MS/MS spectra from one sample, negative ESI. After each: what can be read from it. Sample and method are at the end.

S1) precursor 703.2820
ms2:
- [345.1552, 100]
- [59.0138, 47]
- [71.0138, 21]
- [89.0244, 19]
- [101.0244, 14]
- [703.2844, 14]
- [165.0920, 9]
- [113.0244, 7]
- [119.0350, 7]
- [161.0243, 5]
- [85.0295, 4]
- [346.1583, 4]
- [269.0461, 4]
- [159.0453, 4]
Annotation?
Tentative composition C32H47O17-. Confidence 0.84. CE 27.5.
Peak assignments: m/z 703.2844 C32H47O17- precursor; m/z 345.1552 C16H25O8-; m/z 165.0920 C10H13O2-; m/z 161.0243 C9H5O3-; m/z 119.0350 C4H7O4-; m/z 113.0244 C5H5O3-; m/z 101.0244 C4H5O3-; m/z 89.0244 C3H5O3-; m/z 85.0295 C4H5O2-; m/z 71.0138 C3H3O2-; m/z 59.0138 C2H3O2-

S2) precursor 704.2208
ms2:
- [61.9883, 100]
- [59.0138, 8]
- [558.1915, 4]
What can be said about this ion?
No confident match or formula. CE 27.5.

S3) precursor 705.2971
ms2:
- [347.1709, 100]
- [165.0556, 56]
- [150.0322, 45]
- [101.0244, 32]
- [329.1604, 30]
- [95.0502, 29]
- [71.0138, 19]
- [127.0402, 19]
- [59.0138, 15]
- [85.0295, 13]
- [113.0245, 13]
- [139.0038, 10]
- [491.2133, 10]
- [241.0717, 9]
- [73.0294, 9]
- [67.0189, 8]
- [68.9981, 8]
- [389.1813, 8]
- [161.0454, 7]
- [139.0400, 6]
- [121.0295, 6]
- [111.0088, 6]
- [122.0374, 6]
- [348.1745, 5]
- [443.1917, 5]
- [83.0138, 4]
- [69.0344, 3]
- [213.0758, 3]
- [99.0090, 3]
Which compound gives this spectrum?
Tentative composition C32H49O17-. Confidence 0.84. CE 27.5.
Peak assignments: m/z 491.2133 C22H35O12-; m/z 389.1813 C18H29O9-; m/z 347.1709 C16H27O8-; m/z 329.1604 C16H25O7-; m/z 241.0717 C11H13O6-; m/z 165.0556 C9H9O3-; m/z 161.0454 C6H9O5-; m/z 150.0322 C8H6O3-•; m/z 139.0400 C7H7O3-; m/z 127.0402 C6H7O3-; m/z 121.0295 C7H5O2-; m/z 113.0245 C5H5O3-; m/z 111.0088 C5H3O3-; m/z 101.0244 C4H5O3-; m/z 95.0502 C6H7O-; m/z 85.0295 C4H5O2-; m/z 83.0138 C4H3O2-; m/z 73.0294 C3H5O2-; m/z 71.0138 C3H3O2-; m/z 68.9981 C3HO2-; m/z 67.0189 C4H3O-; m/z 59.0138 C2H3O2-

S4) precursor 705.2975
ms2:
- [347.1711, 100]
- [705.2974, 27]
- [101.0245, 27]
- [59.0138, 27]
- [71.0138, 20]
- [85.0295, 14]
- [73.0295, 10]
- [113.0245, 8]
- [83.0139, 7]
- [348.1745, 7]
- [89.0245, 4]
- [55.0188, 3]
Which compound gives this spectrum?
Tentative composition C32H49O17-. Confidence 0.81. CE 27.5.
Peak assignments: m/z 705.2974 C32H49O17- precursor; m/z 347.1711 C16H27O8-; m/z 113.0245 C5H5O3-; m/z 101.0245 C4H5O3-; m/z 89.0245 C3H5O3-; m/z 85.0295 C4H5O2-; m/z 83.0139 C4H3O2-; m/z 73.0295 C3H5O2-; m/z 71.0138 C3H3O2-; m/z 59.0138 C2H3O2-

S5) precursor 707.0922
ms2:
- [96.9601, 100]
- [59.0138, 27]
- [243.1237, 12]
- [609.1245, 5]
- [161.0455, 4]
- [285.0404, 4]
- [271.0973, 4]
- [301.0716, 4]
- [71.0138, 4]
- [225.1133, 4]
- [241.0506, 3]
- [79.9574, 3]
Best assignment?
C30H27O18S- fits the precursor and fragments; [M-H]- of C30H28O18S. Structure not assigned. CE 27.5.
Peak assignments: m/z 609.1245 C30H25O14-; m/z 96.9601 HO4S-; m/z 59.0138 C2H3O2-

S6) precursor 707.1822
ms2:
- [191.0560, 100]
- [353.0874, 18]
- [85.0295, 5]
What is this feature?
Ion formula C32H35O18-; adduct and structure open. Class: Organooxygen compounds. Confidence 1.00. CE 27.5.
Peak assignments: m/z 353.0874 C16H17O9-; m/z 191.0560 C7H11O6-; m/z 85.0295 C4H5O2-
Ranked candidates for C16H18O9 [2M-H]-: Chlorogenic Acid, O=C(C=Cc1ccc(O)c(O)c1)OC1CC(O)(C(=O)O)CC(O)C1O (30%); not listed (70%)

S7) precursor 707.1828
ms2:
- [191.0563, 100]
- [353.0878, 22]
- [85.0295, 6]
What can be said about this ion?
Ion formula C32H35O18-; adduct and structure open. Class: Organooxygen compounds. Confidence 1.00. CE 27.5.
Peak assignments: m/z 353.0878 C16H17O9-; m/z 191.0563 C7H11O6-; m/z 85.0295 C4H5O2-

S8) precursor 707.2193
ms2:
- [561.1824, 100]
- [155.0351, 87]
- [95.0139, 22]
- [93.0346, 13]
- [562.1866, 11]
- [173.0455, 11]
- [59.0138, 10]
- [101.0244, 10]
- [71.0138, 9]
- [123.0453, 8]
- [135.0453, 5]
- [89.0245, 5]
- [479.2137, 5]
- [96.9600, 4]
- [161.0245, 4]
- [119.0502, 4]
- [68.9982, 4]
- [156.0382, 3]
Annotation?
Ion formula C33H39O17-; adduct and structure open. Confidence 0.95. CE 27.5.
Peak assignments: m/z 561.1824 C24H33O15-; m/z 173.0455 C7H9O5-; m/z 161.0245 C9H5O3-; m/z 155.0351 C7H7O4-; m/z 135.0453 C8H7O2-; m/z 123.0453 C7H7O2-; m/z 101.0244 C4H5O3-; m/z 95.0139 C5H3O2-; m/z 93.0346 C6H5O-; m/z 89.0245 C3H5O3-; m/z 71.0138 C3H3O2-; m/z 59.0138 C2H3O2-
